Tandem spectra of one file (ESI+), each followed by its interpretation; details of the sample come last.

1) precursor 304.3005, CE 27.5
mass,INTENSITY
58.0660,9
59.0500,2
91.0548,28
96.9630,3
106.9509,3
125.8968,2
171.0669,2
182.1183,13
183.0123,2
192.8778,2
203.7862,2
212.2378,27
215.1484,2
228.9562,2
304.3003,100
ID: [M]+ of C21H38N: Benzododecinium, CCCCCCCCCCCC[N+](C)(C)Cc1ccccc1, or an isomer much like it. Class: Benzene and substituted derivatives. RT = 2005 s.
Annotated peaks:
m/z 58.0660 C3H8N+
m/z 91.0548 C7H7+
m/z 212.2378 C14H30N+ (C7H8 lost)
m/z 304.3003 C21H38N+ (precursor)
Possible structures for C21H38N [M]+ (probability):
Benzododecinium, CCCCCCCCCCCC[N+](C)(C)Cc1ccccc1 (0.97)
something else (0.03)

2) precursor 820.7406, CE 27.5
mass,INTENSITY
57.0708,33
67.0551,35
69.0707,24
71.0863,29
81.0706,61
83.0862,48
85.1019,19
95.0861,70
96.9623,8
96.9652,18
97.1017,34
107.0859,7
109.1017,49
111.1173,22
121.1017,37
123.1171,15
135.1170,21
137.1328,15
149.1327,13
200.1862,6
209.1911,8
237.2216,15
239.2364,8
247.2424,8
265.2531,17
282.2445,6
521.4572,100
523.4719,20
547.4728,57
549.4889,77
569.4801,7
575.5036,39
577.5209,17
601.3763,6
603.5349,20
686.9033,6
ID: Level 3: TG 48:2 | C51H94O6 | [M+NH4]+. RT = 2004 s.
Annotated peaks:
m/z 57.0708 C4H9+
m/z 67.0551 C5H7+
m/z 69.0707 C5H9+
m/z 71.0863 C5H11+
m/z 81.0706 C6H9+
m/z 83.0862 C6H11+
m/z 85.1019 C6H13+
m/z 95.0861 C7H11+
m/z 97.1017 C7H13+
m/z 107.0859 C8H11+
m/z 109.1017 C8H13+
m/z 111.1173 C8H15+
m/z 137.1328 C10H17+
m/z 209.1911 C14H25O+
m/z 237.2216 C16H29O+
m/z 247.2424 C18H31+
m/z 265.2531 C18H33O+
m/z 282.2445 C17H32NO2+
m/z 521.4572 C33H61O4+
m/z 547.4728 C35H63O4+
m/z 549.4889 C35H65O4+
m/z 569.4801 C34H65O6+
m/z 577.5209 C37H69O4+

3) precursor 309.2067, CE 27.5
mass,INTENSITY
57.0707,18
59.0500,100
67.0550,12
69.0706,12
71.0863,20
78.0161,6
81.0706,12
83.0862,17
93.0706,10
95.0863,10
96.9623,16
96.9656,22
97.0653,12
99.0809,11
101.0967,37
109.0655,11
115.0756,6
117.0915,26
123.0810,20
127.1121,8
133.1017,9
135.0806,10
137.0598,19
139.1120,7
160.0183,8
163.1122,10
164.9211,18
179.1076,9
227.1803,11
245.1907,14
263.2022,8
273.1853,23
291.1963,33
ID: Tentative composition C18H29O4+. RT = 2005 s.
Annotated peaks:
m/z 57.0707 C4H9+
m/z 59.0500 C3H7O+
m/z 67.0550 C5H7+
m/z 69.0706 C5H9+
m/z 71.0863 C5H11+
m/z 81.0706 C6H9+
m/z 83.0862 C6H11+
m/z 93.0706 C7H9+
m/z 95.0863 C7H11+
m/z 97.0653 C6H9O+
m/z 99.0809 C6H11O+
m/z 101.0967 C6H13O+
m/z 109.0655 C7H9O+
m/z 115.0756 C6H11O2+
m/z 117.0915 C6H13O2+
m/z 123.0810 C8H11O+
m/z 127.1121 C8H15O+
m/z 133.1017 C10H13+
m/z 135.0806 C9H11O+
m/z 137.0598 C8H9O2+
m/z 139.1120 C9H15O+
m/z 163.1122 C11H15O+
m/z 179.1076 C11H15O2+
m/z 227.1803 C17H23+ (CH6O4 lost)
m/z 245.1907 C17H25O+ (CH2O2 + H2O lost)
m/z 263.2022 C17H27O2+ (CH2O2 lost)
m/z 273.1853 C18H25O2+ (2 H2O lost)
m/z 291.1963 C18H27O3+ (H2O lost)

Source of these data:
Sample origin: Homo sapiens
Mass spectrometer: Thermo Q Exactive Orbitrap
Study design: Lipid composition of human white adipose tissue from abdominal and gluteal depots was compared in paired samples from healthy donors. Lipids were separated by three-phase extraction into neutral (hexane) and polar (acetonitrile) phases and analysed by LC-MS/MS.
This injection: clinical group: healthy; extract: hexane phase (neutral lipids); material: adipose tissue; extraction phase: HEX; chromatography: Reversed phase; Thermo Accucore C18 (150 x 2.1mm,2.6um)
Data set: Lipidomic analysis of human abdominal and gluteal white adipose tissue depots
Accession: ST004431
